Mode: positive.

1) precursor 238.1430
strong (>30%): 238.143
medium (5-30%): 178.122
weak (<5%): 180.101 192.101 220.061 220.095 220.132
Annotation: Likely formula C13H19NO3 ([M+H]+, ion C13H20NO3+). tR 1.9 min.
Peaks:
- 238.143: C13H20NO3+ (precursor)
- 220.132: C13H18NO2+ loss of H2O
- 180.101: C10H14NO2+ loss of C3H6O
- 178.122: C11H16NO+ loss of C2H4O2

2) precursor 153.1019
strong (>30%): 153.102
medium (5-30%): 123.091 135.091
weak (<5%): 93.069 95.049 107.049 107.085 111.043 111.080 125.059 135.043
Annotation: Likely formula C8H12N2O ([M+H]+, ion C8H13N2O+). tR 2.3 min.
Peaks:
- 153.102: C8H13N2O+ (precursor)
- 135.091: C8H11N2+ loss of H2O
- 123.091: C7H11N2+ loss of CH2O
- 111.080: C7H11O+ loss of CH2N2
- 107.049: C7H7O+ loss of CH6N2
- 95.049: C6H7O+ loss of C2H6N2
- 93.069: C7H9+ loss of CH4N2O

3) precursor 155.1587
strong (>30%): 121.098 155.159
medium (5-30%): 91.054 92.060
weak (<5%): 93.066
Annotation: No confident match or formula. tR 2.7 min.

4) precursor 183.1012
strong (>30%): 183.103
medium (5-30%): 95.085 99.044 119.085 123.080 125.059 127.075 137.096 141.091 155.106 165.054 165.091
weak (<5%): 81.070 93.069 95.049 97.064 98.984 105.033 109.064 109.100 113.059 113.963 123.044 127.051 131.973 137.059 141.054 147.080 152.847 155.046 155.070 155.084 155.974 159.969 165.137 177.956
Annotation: Not annotated. tR 2.7 min.

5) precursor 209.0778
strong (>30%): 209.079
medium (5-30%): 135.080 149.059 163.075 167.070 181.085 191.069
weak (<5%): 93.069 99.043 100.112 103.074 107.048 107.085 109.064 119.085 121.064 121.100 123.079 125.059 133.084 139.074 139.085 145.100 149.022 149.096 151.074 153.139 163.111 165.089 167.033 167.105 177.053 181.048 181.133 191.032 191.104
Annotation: The ion is C11H13O4+. tR 2.8 min.
Peaks:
- 209.079: C11H13O4+ (precursor)
- 191.069: C11H11O3+ loss of H2O
- 181.085: C10H13O3+ loss of CO
- 181.048: C9H9O4+ loss of C2H4
- 177.053: C10H9O3+ loss of CH4O
- 167.070: C9H11O3+ loss of C2H2O
- 167.033: C8H7O4+ loss of C3H6
- 163.075: C10H11O2+ loss of CH2O2
- 151.074: C9H11O2+ loss of C2H2O2
- 149.059: C9H9O2+ loss of C2H4O2
- 135.080: C9H11O+ loss of C2H2O3
- 125.059: C7H9O2+ loss of C4H4O2
- 123.079: C8H11O+ loss of C3H2O3
- 121.100: C9H13+ loss of C2O4
- 121.064: C8H9O+ loss of C3H4O3
- 119.085: C9H11+ loss of C2H2O4
- 109.064: C7H9O+ loss of C4H4O3
- 107.085: C8H11+ loss of C3H2O4
- 107.048: C7H7O+ loss of C4H6O3
- 99.043: C5H7O2+ loss of C6H6O2
- 93.069: C7H9+ loss of C4H4O4

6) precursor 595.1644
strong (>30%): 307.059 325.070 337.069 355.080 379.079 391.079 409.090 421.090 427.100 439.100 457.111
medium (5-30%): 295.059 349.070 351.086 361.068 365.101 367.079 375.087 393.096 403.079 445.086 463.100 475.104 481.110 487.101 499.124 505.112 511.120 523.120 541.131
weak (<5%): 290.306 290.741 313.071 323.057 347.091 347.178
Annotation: Vicenin 2, C27H30O15, [M+H]+, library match (level 2). SMILES O=c1cc(-c2ccc(O)cc2)oc2c(C3OC(CO)C(O)C(O)C3O)c(O)c(C3OC(CO)C(O)C(O)C3O)c(O)c12. Belongs to Phenylpropanoids and polyketides / Flavonoids. tR 3.2 min.
Peaks:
- 541.131: C27H25O12+ loss of 3 H2O
- 523.120: C27H23O11+ loss of H8O4
- 505.112: C27H21O10+ loss of H10O5
- 481.110: C25H21O10+ loss of C2H10O5
- 463.100: C25H19O9+ loss of C2H12O6
- 457.111: C23H21O10+ loss of C4H10O5
- 427.100: C22H19O9+ loss of C5H12O6
- 367.079: C20H15O7+
- 365.101: C21H17O6+
- 355.080: C19H15O7+
- 337.069: C19H13O6+
- 325.070: C18H13O6+
- 307.059: C18H11O5+
- 295.059: C17H11O5+

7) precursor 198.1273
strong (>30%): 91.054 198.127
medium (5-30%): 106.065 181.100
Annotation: The ion is C14H16N+. Likely class: Benzene and substituted derivatives. tR 3.8 min.
Peaks:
- 198.127: C14H16N+ (precursor)
- 181.100: C14H13+ loss of NH3
- 106.065: C7H8N+ loss of C7H8
- 91.054: C7H7+ loss of C7H9N

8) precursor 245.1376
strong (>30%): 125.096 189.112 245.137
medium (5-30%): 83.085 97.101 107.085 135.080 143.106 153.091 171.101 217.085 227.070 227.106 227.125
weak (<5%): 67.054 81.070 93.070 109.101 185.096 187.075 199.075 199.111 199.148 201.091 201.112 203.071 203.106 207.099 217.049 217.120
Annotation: The ion is C12H21O5+. tR 4.3 min.
Peaks:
- 245.137: C12H21O5+ (precursor)
- 189.112: C9H17O4+ loss of C3H4O
- 171.101: C9H15O3+ loss of C3H6O2
- 153.091: C9H13O2+ loss of C3H8O3
- 143.106: C8H15O2+ loss of C4H6O3
- 135.080: C9H11O+ loss of C3H10O4
- 125.096: C8H13O+ loss of C4H8O4
- 107.085: C8H11+ loss of C4H10O5
- 97.101: C7H13+ loss of C5H8O5
- 83.085: C6H11+ loss of C6H10O5

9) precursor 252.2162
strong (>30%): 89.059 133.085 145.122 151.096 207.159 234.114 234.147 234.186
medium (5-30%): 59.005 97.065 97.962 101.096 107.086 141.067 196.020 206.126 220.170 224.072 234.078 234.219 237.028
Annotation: Likely formula C12H26O4 ([M+NH4]+, ion C12H30NO4+). Likely class: Organooxygen compounds. tR 4.8 min.
Peaks:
- 207.159: C10H23O4+ loss of C2H7N
- 151.096: C6H15O4+ loss of C6H15N
- 133.085: C6H13O3+ loss of C6H17NO
- 107.086: C8H11+ loss of C4H19NO4
- 101.096: C6H13O+ loss of C6H17NO3
- 97.065: C6H9O+ loss of C6H21NO3
- 89.059: C4H9O2+ loss of C8H21NO2

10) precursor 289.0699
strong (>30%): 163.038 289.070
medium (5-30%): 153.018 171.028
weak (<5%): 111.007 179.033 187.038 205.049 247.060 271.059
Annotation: C15H12O6, seen as [M+H]+. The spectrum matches Eriodictyol, c1c(O)cc2c(c1O)C(=O)CC(c1ccc(O)c(O)c1)O2 (MSI level 2). The isomer O=C1c2cc(O)cc(O)c2OCC1c1ccc(O)c(O)c1 fits about as well. tR 5.3 min.
Peaks:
- 289.070: C15H13O6+ (precursor)
- 271.059: C15H11O5+ loss of H2O
- 205.049: C11H9O4+ loss of C4H4O2
- 187.038: C11H7O3+ loss of C4H6O3
- 179.033: C9H7O4+ loss of C6H6O2
- 163.038: C9H7O3+ loss of C6H6O3
- 153.018: C7H5O4+ loss of C8H8O2
- 111.007: C5H3O3+ loss of C10H10O3

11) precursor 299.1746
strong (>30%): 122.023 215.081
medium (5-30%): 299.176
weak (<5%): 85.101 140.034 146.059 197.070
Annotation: The ion is C18H23N2O2+. tR 5.4 min.
Peaks:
- 299.176: C18H23N2O2+ (precursor)
- 215.081: C12H11N2O2+ loss of C6H12
- 122.023: C6H4NO2+ loss of C12H19N

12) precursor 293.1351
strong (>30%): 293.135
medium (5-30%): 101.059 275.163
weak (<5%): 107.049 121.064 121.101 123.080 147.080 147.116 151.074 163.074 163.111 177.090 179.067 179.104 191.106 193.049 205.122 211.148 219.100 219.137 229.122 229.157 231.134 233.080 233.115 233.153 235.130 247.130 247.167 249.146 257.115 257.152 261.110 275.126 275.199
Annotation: The ion is C14H22NaO5+. This ion alone may not settle the call. tR 5.6 min.
Peaks:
- 293.135: C14H22NaO5+ (precursor)
- 249.146: C13H22NaO3+ loss of CO2
- 247.130: C13H20NaO3+ loss of CH2O2
- 235.130: C12H20NaO3+ loss of C2H2O2
- 233.115: C12H18NaO3+ loss of C2H4O2
- 231.134: C13H20NaO2+ loss of CH2O3
- 219.137: C14H19O2+ loss of H3NaO3
- 219.100: C13H15O3+ loss of CH7NaO2
- 205.122: C13H17O2+ loss of CH5NaO3
- 191.106: C12H15O2+ loss of C2H7NaO3
- 179.104: C9H16NaO2+ loss of C5H6O3
- 179.067: C8H12NaO3+ loss of C6H10O2
- 177.090: C11H13O2+ loss of C3H9NaO3
- 163.111: C11H15O+ loss of C3H7NaO4
- 163.074: C10H11O2+ loss of C4H11NaO3
- 151.074: C9H11O2+ loss of C5H11NaO3
- 147.116: C11H15+ loss of C3H7NaO5
- 147.080: C10H11O+ loss of C4H11NaO4
- 123.080: C8H11O+ loss of C6H11NaO4
- 121.101: C9H13+ loss of C5H9NaO5
- 121.064: C8H9O+ loss of C6H13NaO4
- 107.049: C7H7O+ loss of C7H15NaO4
- 101.059: C5H9O2+ loss of C9H13NaO3

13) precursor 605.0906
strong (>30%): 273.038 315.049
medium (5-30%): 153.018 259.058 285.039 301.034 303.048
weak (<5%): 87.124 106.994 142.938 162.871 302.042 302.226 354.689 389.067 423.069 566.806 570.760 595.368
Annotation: Best formula C30H20O14 as [M+H]+; not identified further. tR 5.6 min.
Peaks:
- 315.049: C16H11O7+
- 303.048: C15H11O7+
- 301.034: C15H9O7+
- 285.039: C15H9O6+
- 273.038: C14H9O6+
- 259.058: C14H11O5+
- 153.018: C7H5O4+

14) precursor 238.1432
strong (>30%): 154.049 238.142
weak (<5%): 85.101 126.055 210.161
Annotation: Likely formula C13H19NO3 ([M+H]+, ion C13H20NO3+). tR 5.7 min.
Peaks:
- 238.142: C13H20NO3+ (precursor)
- 154.049: C7H8NO3+ loss of C6H12

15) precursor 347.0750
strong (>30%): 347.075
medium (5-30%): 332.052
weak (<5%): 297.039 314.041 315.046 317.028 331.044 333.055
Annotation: The ion is C17H15O8+. Likely class: Flavonoids. tR 5.8 min.
Peaks:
- 347.075: C17H15O8+ (precursor)
- 332.052: C16H12O8+•
- 331.044: C16H11O8+ loss of CH4
- 317.028: C15H9O8+ loss of C2H6
- 314.041: C16H10O7+•
- 297.039: C16H9O6+ loss of CH6O2

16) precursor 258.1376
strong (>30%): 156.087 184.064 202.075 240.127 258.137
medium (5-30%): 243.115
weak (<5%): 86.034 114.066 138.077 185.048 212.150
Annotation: Level 2: Terbutrynesulfoxide | C10H19N5OS | [M+H]+ | CCNc1nc(NC(C)(C)C)nc(S(C)=O)n1 Regioisomers cannot be ruled out by MS2. tR 6.0 min.
Peaks:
- 258.137: C10H20N5OS+ (precursor)
- 240.127: C10H18N5S+ loss of H2O
- 212.150: C9H18N5O+ loss of CH2S
- 202.075: C6H12N5OS+ from *Nc1nc(NCC)nc(S(C)=O)n1
- 185.048: C6H9N4OS+ from *c1nc(NCC)nc(S(C)=O)n1
- 184.064: C6H10N5S+ loss of C4H10O
- 156.087: C5H10N5O+ loss of C5H10S
- 138.077: C5H8N5+ loss of C5H12OS
- 114.066: C4H8N3O+ loss of C6H12N2S

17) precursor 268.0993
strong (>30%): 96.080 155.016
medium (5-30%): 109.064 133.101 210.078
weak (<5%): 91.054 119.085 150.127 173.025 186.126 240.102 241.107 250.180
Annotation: Likely formula C13H17NO3S ([M+H]+, ion C13H18NO3S+). Likely class: Benzene and substituted derivatives. tR 6.2 min.
Peaks:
- 155.016: C7H7O2S+ loss of C6H11NO
- 150.127: C10H16N+ loss of C3H2O3S
- 133.101: C10H13+ loss of C3H5NO3S
- 109.064: C7H9O+ loss of C6H9NO2S
- 96.080: C6H10N+ loss of C7H8O3S
- 91.054: C7H7+ loss of C6H11NO3S
Structure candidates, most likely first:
- 5-cyanopentyl 4-methylbenzenesulfonate, Cc1ccc(S(=O)(=O)OCCCCCC#N)cc1 as [M+H]+: 0.30
- (cyclohexylideneamino) 4-methylbenzenesulfonate, Cc1ccc(S(=O)(=O)ON=C2CCCCC2)cc1 as [M+H]+: 0.07
- 6-[(4-methylphenyl)sulfonylamino]hexanoic acid, Cc1ccc(S(=O)(=O)NCCCCCC(=O)O)cc1 as [M+H-H2O]+: 0.03
- none of these: 0.60

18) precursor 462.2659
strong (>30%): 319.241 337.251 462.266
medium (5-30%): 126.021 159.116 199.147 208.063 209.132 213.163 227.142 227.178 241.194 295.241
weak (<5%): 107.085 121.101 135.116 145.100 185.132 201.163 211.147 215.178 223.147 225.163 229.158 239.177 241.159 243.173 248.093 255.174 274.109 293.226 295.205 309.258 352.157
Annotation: Ion formula probably C26H40NO4S+. tR 6.2 min.
Peaks:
- 462.266: C26H40NO4S+ (precursor)
- 337.251: C24H33O+ loss of C2H7NO3S
- 319.241: C24H31+ loss of C2H9NO4S
- 295.241: C22H31+ loss of C4H9NO4S
- 241.194: C18H25+
- 227.178: C17H23+
- 227.142: C16H19O+
- 213.163: C16H21+
- 209.132: C16H17+
- 208.063: C7H14NO4S+
- 199.147: C15H19+
- 185.132: C14H17+
- 159.116: C12H15+
- 126.021: C2H8NO3S+

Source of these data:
Source given for the study: environmental samples
Acquired on: LTQ Orbitrap Elite
Material: sea spray aerosol on filter
Project: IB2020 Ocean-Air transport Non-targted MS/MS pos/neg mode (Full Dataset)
